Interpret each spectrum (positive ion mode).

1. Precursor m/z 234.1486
84.0803(0.049) [C5H10N+]
143.8441(0.056)
145.0877(0.104) [C10H11N+•]
156.0443(0.053)
161.1004(0.050)
162.0269(0.062)
162.0549(1.000) [C9H8NO2+]
163.0617(0.062)
172.0730(0.172)
173.0821(0.153)
174.0862(0.087)
177.1000(0.050)
177.9885(0.062)
179.1355(0.070)
186.0933(0.068)
188.1126(0.067)
190.0499(0.136)
197.1181(0.130)
201.1141(0.419) [C13H15NO+•]
202.1205(0.071)
203.1440(0.098)
215.1262(0.050)
216.0931(0.052)
216.1392(0.754) [C14H18NO+]
217.1399(0.107)
218.1524(0.061)
220.1548(0.052)
234.1483(0.073) [precursor]
Which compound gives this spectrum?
Composition C14H20NO2+; not identified further. RT 2.8 min.

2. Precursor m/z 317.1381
86.0979(0.045)
107.0496(0.139) [C7H7O+]
116.0695(0.032)
123.0426(0.032)
132.0563(0.037)
133.0649(0.407) [C9H9O+]
145.0658(0.071) [C10H9O+]
159.1093(0.037)
161.0616(0.139)
163.0801(0.035)
179.0686(0.067)
182.0942(0.040)
187.0743(0.150) [C12H11O2+]
205.0862(0.078) [C12H13O3+]
206.0907(0.033)
211.0718(0.033)
211.1435(0.040)
221.0961(0.038)
239.1073(0.082) [C16H15O2+]
263.1033(0.080)
263.1729(0.036)
269.1935(0.067)
281.1166(1.000) [C18H17O3+]
281.1617(0.039)
282.1231(0.136)
298.1317(0.036)
301.0793(0.040)
315.1918(0.089)
Best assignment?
Likely formula C18H20O5 ([M+H]+, ion C18H21O5+). RT 2.9 min.

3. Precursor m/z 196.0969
106.0643(0.024)
122.0976(0.029)
150.0913(1.000) [C9H12NO+]
151.0941(0.076)
168.1024(0.159) [C9H14NO2+]
178.0894(0.037)
196.0966(0.116) [precursor]
Annotation?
Likely formula C10H13NO3 ([M+H]+, ion C10H14NO3+). RT 2.9 min.

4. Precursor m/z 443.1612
132.0468(0.041) [C5H10NOS+]
142.0861(0.074) [C7H12NO2+]
159.0598(0.110) [C6H11N2OS+]
175.0530(0.035)
183.0416(0.024)
184.0979(0.065) [C9H14NO3+]
243.1144(0.096)
261.1271(0.299)
262.1259(0.026)
263.1212(0.024)
282.0724(0.025)
345.1213(0.021)
345.1838(1.000) [C16H29N2O4S+]
346.1888(0.192)
347.1870(0.042)
359.1045(0.178) [C11H24N2O7PS+]
360.1043(0.031)
440.2718(0.027)
441.2022(0.031)
441.2346(0.035)
441.2688(0.031)
441.3007(0.034)
443.1609(0.800) [precursor]
Annotation?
Likely formula C16H31N2O8PS ([M+H]+, ion C16H32N2O8PS+). Likely class: Carboxylic acids and derivatives. RT 2.9 min.
Structure candidates for C16H31N2O8PS [M+H]+, most likely first: CCCCC(=O)SCCNC(=O)CCNC(=O)C(O)C(C)(C)COP(=O)(O)O (in silico) 0.13; CC(C)CC(=O)SCCNC(=O)CCNC(=O)C(O)C(C)(C)COP(=O)(O)O (in silico) 0.06; not listed 0.81

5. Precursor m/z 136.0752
93.0704(0.055) [C7H9+]
118.0647(0.229) [C8H8N+]
121.0646(0.061)
130.0152(0.045)
136.0759(1.000) [precursor]
What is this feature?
Composition C8H10NO+; not identified further. RT 2.9 min.

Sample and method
Source: Mus musculus
Mass spectrometer: maXis
Preparation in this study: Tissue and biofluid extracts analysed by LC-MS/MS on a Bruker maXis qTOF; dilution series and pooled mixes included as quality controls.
Run details: material: cecum; treatment: saline, Streptococcus
Title: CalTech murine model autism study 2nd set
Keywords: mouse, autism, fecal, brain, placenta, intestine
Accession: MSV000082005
